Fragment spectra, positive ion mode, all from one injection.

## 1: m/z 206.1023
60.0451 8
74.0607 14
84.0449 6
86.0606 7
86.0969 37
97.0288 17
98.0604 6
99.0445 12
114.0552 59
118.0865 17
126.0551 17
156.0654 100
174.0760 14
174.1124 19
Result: Ion C8H16NO5+, likely [M+H]+ of C8H15NO5; structure open. Confidence 0.93. Retention time: 1.1 min.
Fragment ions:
  m/z 60.0451 C2H6NO+
  m/z 74.0607 C3H8NO+
  m/z 84.0449 C4H6NO+
  m/z 86.0606 C4H8NO+
  m/z 86.0969 C5H12N+
  m/z 97.0288 C5H5O2+
  m/z 98.0604 C5H8NO+
  m/z 99.0445 C5H7O2+
  m/z 114.0552 C5H8NO2+
  m/z 118.0865 C5H12NO2+
  m/z 126.0551 C6H8NO2+
  m/z 156.0654 C7H10NO3+
  m/z 174.0760 C7H12NO4+

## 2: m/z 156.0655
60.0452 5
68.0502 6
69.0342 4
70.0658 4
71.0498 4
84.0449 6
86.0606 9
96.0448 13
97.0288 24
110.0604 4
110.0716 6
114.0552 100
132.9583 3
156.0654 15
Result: Composition C7H10NO3+; not identified further. May be an in-source fragment. Confidence 0.99. May be an in-source fragment of scan 1. Retention time: 1.1 min.
Fragment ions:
  m/z 60.0452 C2H6NO+
  m/z 68.0502 C4H6N+
  m/z 69.0342 C4H5O+
  m/z 70.0658 C4H8N+
  m/z 71.0498 C4H7O+
  m/z 84.0449 C4H6NO+
  m/z 86.0606 C4H8NO+
  m/z 96.0448 C5H6NO+
  m/z 97.0288 C5H5O2+
  m/z 114.0552 C5H8NO2+
  m/z 156.0654 precursor

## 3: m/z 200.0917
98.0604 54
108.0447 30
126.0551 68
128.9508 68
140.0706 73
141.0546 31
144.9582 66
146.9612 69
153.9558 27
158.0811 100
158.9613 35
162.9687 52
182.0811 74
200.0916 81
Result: Composition C9H14NO4+; not identified further. May be an in-source fragment. Confidence 1.00. Retention time: 1.1 min.
Fragment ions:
  m/z 98.0604 C5H8NO+
  m/z 108.0447 C6H6NO+
  m/z 126.0551 C6H8NO2+
  m/z 140.0706 C7H10NO2+
  m/z 141.0546 C7H9O3+
  m/z 158.0811 C7H12NO3+
  m/z 182.0811 C9H12NO3+
  m/z 200.0916 precursor

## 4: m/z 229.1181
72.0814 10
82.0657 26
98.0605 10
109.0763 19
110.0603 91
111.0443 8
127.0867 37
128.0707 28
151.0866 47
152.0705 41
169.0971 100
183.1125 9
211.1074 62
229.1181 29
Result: Composition C10H17N2O4+; not identified further. Confidence 1.00. Retention time: 1.4 min.
Fragment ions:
  m/z 72.0814 C4H10N+
  m/z 82.0657 C5H8N+
  m/z 98.0605 C5H8NO+
  m/z 109.0763 C6H9N2+
  m/z 110.0603 C6H8NO+
  m/z 111.0443 C6H7O2+
  m/z 127.0867 C6H11N2O+
  m/z 128.0707 C6H10NO2+
  m/z 151.0866 C8H11N2O+
  m/z 152.0705 C8H10NO2+
  m/z 169.0971 C8H13N2O2+
  m/z 183.1125 C9H15N2O2+
  m/z 211.1074 C10H15N2O3+
  m/z 229.1181 precursor

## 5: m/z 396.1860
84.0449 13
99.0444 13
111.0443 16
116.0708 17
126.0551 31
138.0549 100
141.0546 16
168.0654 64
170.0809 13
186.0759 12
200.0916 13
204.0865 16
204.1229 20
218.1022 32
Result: Ion C16H30NO10+, likely [M+H]+ of C16H29NO10; structure open. Class: Organooxygen compounds. Confidence 0.95. Retention time: 1.4 min.
Fragment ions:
  m/z 84.0449 C4H6NO+
  m/z 99.0444 C5H7O2+
  m/z 111.0443 C6H7O2+
  m/z 116.0708 C5H10NO2+
  m/z 126.0551 C6H8NO2+
  m/z 138.0549 C7H8NO2+
  m/z 141.0546 C7H9O3+
  m/z 168.0654 C8H10NO3+
  m/z 170.0809 C8H12NO3+
  m/z 186.0759 C8H12NO4+
  m/z 200.0916 C9H14NO4+
  m/z 204.0865 C8H14NO5+
  m/z 204.1229 C9H18NO4+
  m/z 218.1022 C9H16NO5+

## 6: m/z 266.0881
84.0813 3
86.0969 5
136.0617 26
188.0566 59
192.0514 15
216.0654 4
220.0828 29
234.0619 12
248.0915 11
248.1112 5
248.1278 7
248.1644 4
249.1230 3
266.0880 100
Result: Ion C10H12N5O4+, likely [M+H]+ of C10H11N5O4; structure open. Class: Carboxylic acids and derivatives. Confidence 0.95. Retention time: 1.6 min.
Possible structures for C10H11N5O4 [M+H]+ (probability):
  COC(=O)CC(Nc1ncnc2nc[nH]c12)C(=O)O (in silico): 10%
  2-(7H-purin-6-ylamino)pentanedioic acid, O=C(O)CCC(Nc1ncnc2nc[nH]c12)C(=O)O: 4%
  none of these: 86%
Fragment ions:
  m/z 188.0566 C8H6N5O+
  m/z 192.0514 C7H6N5O2+
  m/z 220.0828 C9H10N5O2+
  m/z 234.0619 C9H8N5O3+
  m/z 266.0880 precursor

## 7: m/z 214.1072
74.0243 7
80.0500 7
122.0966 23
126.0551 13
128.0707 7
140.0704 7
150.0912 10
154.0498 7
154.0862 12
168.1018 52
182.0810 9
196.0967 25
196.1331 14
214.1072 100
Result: Ion C10H16NO4+, likely [M+H]+ of C10H15NO4; structure open. Confidence 0.98. Retention time: 1.6 min.
Fragment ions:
  m/z 74.0243 C2H4NO2+
  m/z 80.0500 C5H6N+
  m/z 122.0966 C8H12N+
  m/z 126.0551 C6H8NO2+
  m/z 128.0707 C6H10NO2+
  m/z 140.0704 C7H10NO2+
  m/z 150.0912 C9H12NO+
  m/z 154.0498 C7H8NO3+
  m/z 154.0862 C8H12NO2+
  m/z 168.1018 C9H14NO2+
  m/z 182.0810 C9H12NO3+
  m/z 196.0967 C10H14NO3+
  m/z 214.1072 precursor

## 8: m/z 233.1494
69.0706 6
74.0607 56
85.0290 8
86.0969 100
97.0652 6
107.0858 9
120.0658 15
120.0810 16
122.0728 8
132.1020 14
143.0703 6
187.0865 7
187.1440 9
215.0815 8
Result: Ion C10H21N2O4+, likely [M+H]+ of C10H20N2O4; structure open. Class: Carboxylic acids and derivatives. Confidence 0.99. Retention time: 1.7 min.
Possible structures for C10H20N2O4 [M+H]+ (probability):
  Threonylleucine, CC(C)CC(NC(=O)C(N)C(C)O)C(=O)O: 4%
  Thr-Ile, CCC(C)C(NC(=O)C(N)C(C)O)C(=O)O: 4%
  Ile-Thr, CCC(C)C(N)C(=O)NC(C(=O)O)C(C)O: 3%
  none of these: 89%
Fragment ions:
  m/z 69.0706 C5H9+
  m/z 74.0607 C3H8NO+
  m/z 85.0290 C4H5O2+
  m/z 86.0969 C5H12N+
  m/z 97.0652 C6H9O+
  m/z 107.0858 C8H11+
  m/z 120.0658 C4H10NO3+
  m/z 120.0810 C8H10N+
  m/z 132.1020 C6H14NO2+
  m/z 143.0703 C7H11O3+
  m/z 187.1440 C9H19N2O2+

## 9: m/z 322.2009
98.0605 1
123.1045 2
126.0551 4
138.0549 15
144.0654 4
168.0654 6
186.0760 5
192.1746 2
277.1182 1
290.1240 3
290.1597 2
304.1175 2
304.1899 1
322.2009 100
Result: Composition C18H28NO4+; not identified further. Confidence 0.99. Retention time: 1.7 min.
Fragment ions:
  m/z 98.0605 C5H8NO+
  m/z 126.0551 C6H8NO2+
  m/z 138.0549 C7H8NO2+
  m/z 144.0654 C6H10NO3+
  m/z 168.0654 C8H10NO3+
  m/z 186.0760 C8H12NO4+
  m/z 192.1746 C13H22N+
  m/z 322.2009 precursor

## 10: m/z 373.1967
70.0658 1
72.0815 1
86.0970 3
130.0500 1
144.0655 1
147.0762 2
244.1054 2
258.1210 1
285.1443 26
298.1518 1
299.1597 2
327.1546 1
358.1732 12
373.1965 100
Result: Ion C17H29N2O7+, likely [M+H]+ of C17H28N2O7; structure open. Class: Carboxylic acids and derivatives. Confidence 0.92. Retention time: 2.0 min.
Fragment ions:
  m/z 70.0658 C4H8N+
  m/z 72.0815 C4H10N+
  m/z 86.0970 C5H12N+
  m/z 147.0762 C5H11N2O3+
  m/z 285.1443 C13H21N2O5+
  m/z 373.1965 precursor

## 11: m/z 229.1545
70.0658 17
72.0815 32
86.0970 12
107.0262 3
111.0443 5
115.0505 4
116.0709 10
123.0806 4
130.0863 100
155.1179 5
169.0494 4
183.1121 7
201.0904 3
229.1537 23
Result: Ion C11H21N2O3+, likely [M+H]+ of C11H20N2O3; structure open. Class: Carboxylic acids and derivatives. Confidence 0.95. Retention time: 2.2 min.
Fragment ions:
  m/z 70.0658 C4H8N+
  m/z 72.0815 C4H10N+
  m/z 86.0970 C5H12N+
  m/z 111.0443 C6H7O2+
  m/z 116.0709 C5H10NO2+
  m/z 130.0863 C6H12NO2+
  m/z 155.1179 C8H15N2O+
  m/z 229.1537 precursor

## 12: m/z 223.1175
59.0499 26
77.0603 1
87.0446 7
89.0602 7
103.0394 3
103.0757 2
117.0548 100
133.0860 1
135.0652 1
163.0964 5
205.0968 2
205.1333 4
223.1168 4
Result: Ion C9H19O6+, likely [M+H]+ of C9H18O6; structure open. Class: Carboxylic acids and derivatives. Confidence 1.00. Retention time: 2.3 min.
Possible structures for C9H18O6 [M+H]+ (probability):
  methyl 2-[2-[2-(2-hydroxyethoxy)ethoxy]ethoxy]acetate, COC(=O)COCCOCCOCCO: 22%
  2-[2-(2-hydroxyethoxy)ethoxy]ethyl 2-methoxyacetate, COCC(=O)OCCOCCOCCO: 12%
  none of these: 66%
Fragment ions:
  m/z 59.0499 C3H7O+
  m/z 87.0446 C4H7O2+
  m/z 89.0602 C4H9O2+
  m/z 117.0548 C5H9O3+
  m/z 163.0964 C7H15O4+
  m/z 223.1168 precursor

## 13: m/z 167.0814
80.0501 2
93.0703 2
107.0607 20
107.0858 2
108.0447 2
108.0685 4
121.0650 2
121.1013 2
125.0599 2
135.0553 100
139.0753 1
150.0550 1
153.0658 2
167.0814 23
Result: Ion C8H11N2O2+, likely [M+H]+ of C8H10N2O2; structure open. Confidence 0.99. Retention time: 2.5 min.
Fragment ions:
  m/z 107.0607 C6H7N2+
  m/z 135.0553 C7H7N2O+
  m/z 167.0814 precursor

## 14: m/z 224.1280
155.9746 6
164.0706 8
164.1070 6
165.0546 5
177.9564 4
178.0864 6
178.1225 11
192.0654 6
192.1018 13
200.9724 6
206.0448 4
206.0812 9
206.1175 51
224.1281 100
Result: Composition C12H18NO3+; not identified further. Confidence 1.00. Retention time: 2.5 min.
Fragment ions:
  m/z 164.0706 C9H10NO2+
  m/z 164.1070 C10H14NO+
  m/z 165.0546 C9H9O3+
  m/z 178.0864 C10H12NO2+
  m/z 178.1225 C11H16NO+
  m/z 192.1018 C11H14NO2+
  m/z 206.1175 C12H16NO2+
  m/z 224.1281 precursor

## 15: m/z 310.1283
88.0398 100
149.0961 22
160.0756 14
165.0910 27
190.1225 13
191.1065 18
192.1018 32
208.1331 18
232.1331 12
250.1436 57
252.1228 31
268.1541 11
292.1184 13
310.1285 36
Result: Ion C15H20NO6+, likely [M+H]+ of C15H19NO6; structure open. Confidence 0.97. Retention time: 2.5 min.
Fragment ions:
  m/z 88.0398 C3H6NO2+
  m/z 149.0961 C10H13O+
  m/z 160.0756 C10H10NO+
  m/z 165.0910 C10H13O2+
  m/z 190.1225 C12H16NO+
  m/z 191.1065 C12H15O2+
  m/z 192.1018 C11H14NO2+
  m/z 208.1331 C12H18NO2+
  m/z 232.1331 C14H18NO2+
  m/z 252.1228 C13H18NO4+
  m/z 292.1184 C15H18NO5+
  m/z 310.1285 precursor

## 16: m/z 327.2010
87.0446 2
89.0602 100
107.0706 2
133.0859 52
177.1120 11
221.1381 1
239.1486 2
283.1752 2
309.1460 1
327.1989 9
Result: Composition C14H31O8+; not identified further. Class: Organooxygen compounds. Confidence 1.00. Retention time: 2.6 min.
Fragment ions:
  m/z 89.0602 C4H9O2+
  m/z 133.0859 C6H13O3+
  m/z 177.1120 C8H17O4+
  m/z 327.1989 precursor

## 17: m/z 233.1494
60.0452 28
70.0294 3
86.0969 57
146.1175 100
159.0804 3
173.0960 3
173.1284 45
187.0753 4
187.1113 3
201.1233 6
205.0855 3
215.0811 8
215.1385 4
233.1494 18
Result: Ion C10H21N2O4+, likely [M+H]+ of C10H20N2O4; structure open. Class: Carboxylic acids and derivatives. Confidence 0.97. Retention time: 2.6 min.
Possible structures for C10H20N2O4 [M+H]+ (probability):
  CCC(C)C(NC(=O)C(N)CO)C(=O)OC (in silico): 12%
  none of these: 88%
Fragment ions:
  m/z 60.0452 C2H6NO+
  m/z 86.0969 C5H12N+
  m/z 146.1175 C7H16NO2+
  m/z 173.1284 C8H17N2O2+
  m/z 201.1233 C9H17N2O3+
  m/z 233.1494 precursor

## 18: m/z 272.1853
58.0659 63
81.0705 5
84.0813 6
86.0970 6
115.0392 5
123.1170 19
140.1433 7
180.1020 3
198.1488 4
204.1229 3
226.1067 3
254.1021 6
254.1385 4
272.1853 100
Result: Ion C14H26NO4+, likely [M+H]+ of C14H25NO4; structure open. Class: Fatty Acyls. Confidence 0.94. Retention time: 2.7 min.
Possible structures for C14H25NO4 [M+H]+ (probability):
  CC1(C)CC(OC(=O)CCCC(=O)O)CC(C)(C)N1: 18%
  COC(=O)CCC(=O)OC1CC(C)(C)NC(C)(C)C1: 7%
  none of these: 75%
Fragment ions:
  m/z 58.0659 C3H8N+
  m/z 81.0705 C6H9+
  m/z 84.0813 C5H10N+
  m/z 86.0970 C5H12N+
  m/z 115.0392 C5H7O3+
  m/z 123.1170 C9H15+
  m/z 140.1433 C9H18N+
  m/z 198.1488 C11H20NO2+
  m/z 204.1229 C9H18NO4+
  m/z 272.1853 precursor

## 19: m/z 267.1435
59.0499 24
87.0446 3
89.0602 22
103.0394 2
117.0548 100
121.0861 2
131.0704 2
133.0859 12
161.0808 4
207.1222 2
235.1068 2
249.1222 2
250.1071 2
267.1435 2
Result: Composition C11H23O7+; not identified further. Class: Carboxylic acids and derivatives. Confidence 1.00. Retention time: 2.7 min.
Fragment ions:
  m/z 59.0499 C3H7O+
  m/z 89.0602 C4H9O2+
  m/z 117.0548 C5H9O3+
  m/z 133.0859 C6H13O3+
  m/z 267.1435 precursor

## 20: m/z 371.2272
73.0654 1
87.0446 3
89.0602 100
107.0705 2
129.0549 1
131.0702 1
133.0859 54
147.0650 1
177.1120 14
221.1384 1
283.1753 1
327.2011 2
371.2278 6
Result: Composition C16H35O9+; not identified further. Class: Organooxygen compounds. Confidence 0.99. Retention time: 2.9 min.
Fragment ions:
  m/z 89.0602 C4H9O2+
  m/z 133.0859 C6H13O3+
  m/z 177.1120 C8H17O4+
  m/z 371.2278 precursor

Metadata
Source given for the study: environmental samples
Preparation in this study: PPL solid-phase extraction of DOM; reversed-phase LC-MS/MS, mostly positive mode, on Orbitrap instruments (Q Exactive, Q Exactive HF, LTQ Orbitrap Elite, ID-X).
Run details: method: laboratory 9; material: marine dissolved organic matter, PPL extract; extract: PPL solid-phase extraction
Title: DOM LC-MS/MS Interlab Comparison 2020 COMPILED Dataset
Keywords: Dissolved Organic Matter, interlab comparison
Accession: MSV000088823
